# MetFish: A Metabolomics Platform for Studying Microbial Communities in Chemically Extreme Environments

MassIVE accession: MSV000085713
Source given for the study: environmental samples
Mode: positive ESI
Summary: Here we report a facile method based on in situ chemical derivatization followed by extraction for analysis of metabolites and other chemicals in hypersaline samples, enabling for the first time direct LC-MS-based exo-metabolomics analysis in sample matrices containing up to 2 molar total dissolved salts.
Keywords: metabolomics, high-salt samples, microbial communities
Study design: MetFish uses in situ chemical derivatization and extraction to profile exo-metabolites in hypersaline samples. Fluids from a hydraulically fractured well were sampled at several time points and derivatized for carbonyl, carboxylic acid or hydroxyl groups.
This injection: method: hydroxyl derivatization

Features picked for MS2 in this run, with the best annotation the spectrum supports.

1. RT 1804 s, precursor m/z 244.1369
mass_to_charge=188.075, y=100, id=C8H14NO2S+ (loss of C4H8);
mass_to_charge=244.137, y=84, id=C12H22NO2S+ precursor;
mass_to_charge=57.070, y=22, id=C4H9+ (loss of C8H13NO2S);
mass_to_charge=202.045, y=17;
mass_to_charge=132.012, y=16, id=C4H6NO2S+ (loss of C8H16);
mass_to_charge=130.160, y=15, id=C8H20N+ (loss of C4H2O2S);
mass_to_charge=128.144, y=14, id=C8H18N+ (loss of C4H4O2S);
mass_to_charge=84.082, y=10, id=C5H10N+ (loss of C7H12O2S);
mass_to_charge=187.067, y=9;
mass_to_charge=117.001, y=7, id=C4H5O2S+ (loss of C8H17N)
-> The ion is C12H22NO2S+.

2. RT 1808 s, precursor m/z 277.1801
mass_to_charge=235.170, y=100, id=C15H23O2+ (loss of C2H2O);
mass_to_charge=277.181, y=66, id=C17H25O3+ precursor;
mass_to_charge=221.118, y=18, id=C13H17O3+ (loss of C4H8);
mass_to_charge=57.071, y=14, id=C4H9+;
mass_to_charge=236.173, y=11;
mass_to_charge=159.117, y=8, id=C12H15+ (loss of C5H10O3);
mass_to_charge=183.118, y=6, id=C14H15+ (loss of C3H10O3);
mass_to_charge=161.097, y=6, id=C11H13O+ (loss of C6H12O2);
mass_to_charge=172.116, y=5;
mass_to_charge=179.107, y=5, id=C11H15O2+ (loss of C6H10O)
-> The ion is C17H25O3+.

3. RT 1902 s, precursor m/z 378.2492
mass_to_charge=129.019, y=100, id=C5H5O4+;
mass_to_charge=185.081, y=74, id=C9H13O4+ (loss of C9H23NO3);
mass_to_charge=157.013, y=10, id=C6H5O5+;
mass_to_charge=186.084, y=3;
mass_to_charge=123.081, y=3;
mass_to_charge=139.003, y=3;
mass_to_charge=57.071, y=2, id=C4H9+ from *CCCC;
mass_to_charge=111.008, y=2, id=C5H3O3+
-> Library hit: Tributyl citrate; C18H32O7; [M+NH4]+; CCCCOC(=O)CC(O)(CC(=O)OCCCC)C(=O)OCCCC. Belongs to Carboxylic acids and derivatives.

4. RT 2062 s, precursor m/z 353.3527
mass_to_charge=353.354, y=100, id=C22H45N2O+ precursor;
mass_to_charge=98.097, y=60, id=C6H12N+;
mass_to_charge=81.071, y=59, id=C6H9+;
mass_to_charge=336.327, y=28, id=C22H42NO+ (loss of NH3);
mass_to_charge=59.061, y=18, id=C2H7N2+;
mass_to_charge=297.291, y=14, id=C18H37N2O+ (loss of C4H8);
mass_to_charge=279.281, y=6, id=C18H35N2+ (loss of C4H10O);
mass_to_charge=280.263, y=6;
mass_to_charge=115.124, y=5, id=C6H15N2+;
mass_to_charge=256.264, y=5, id=C16H34NO+ (loss of C6H11N)
-> Likely formula C22H44N2O ([M+H]+, ion C22H45N2O+).

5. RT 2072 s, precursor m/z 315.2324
mass_to_charge=147.117, y=100, id=C11H15+ (loss of C10H16O2);
mass_to_charge=173.133, y=62, id=C13H17+ (loss of C8H14O2);
mass_to_charge=187.149, y=30, id=C14H19+ (loss of C7H12O2);
mass_to_charge=145.102, y=12, id=C11H13+ (loss of C10H18O2);
mass_to_charge=131.086, y=12, id=C10H11+ (loss of C11H20O2);
mass_to_charge=148.121, y=7;
mass_to_charge=99.081, y=7, id=C6H11O+;
mass_to_charge=199.149, y=7, id=C15H19+ (loss of C6H12O2);
mass_to_charge=237.164, y=7, id=C18H21+ (loss of C3H10O2);
mass_to_charge=109.102, y=6, id=C8H13+
-> The ion is C21H31O2+. Likely class: Prenol lipids.

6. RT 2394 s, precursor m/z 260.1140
mass_to_charge=116.053, y=100, id=C5H10NS+ (loss of C7H12OS);
mass_to_charge=260.114, y=70, id=C12H22NOS2+ precursor;
mass_to_charge=172.116, y=60, id=C9H18NS+ (loss of C3H4OS);
mass_to_charge=57.071, y=35, id=C4H9+;
mass_to_charge=59.991, y=22, id=CH2NS+;
mass_to_charge=173.119, y=3;
mass_to_charge=117.057, y=3
-> Formula only (level 4): C12H21NOS2, [M+H]+.

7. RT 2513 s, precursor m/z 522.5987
mass_to_charge=522.599, y=100, id=C36H76N+ precursor;
mass_to_charge=130.159, y=11, id=C8H20N+;
mass_to_charge=172.116, y=1;
mass_to_charge=131.163, y=1
-> The ion is C36H76N+. Likely class: Organonitrogen compounds.
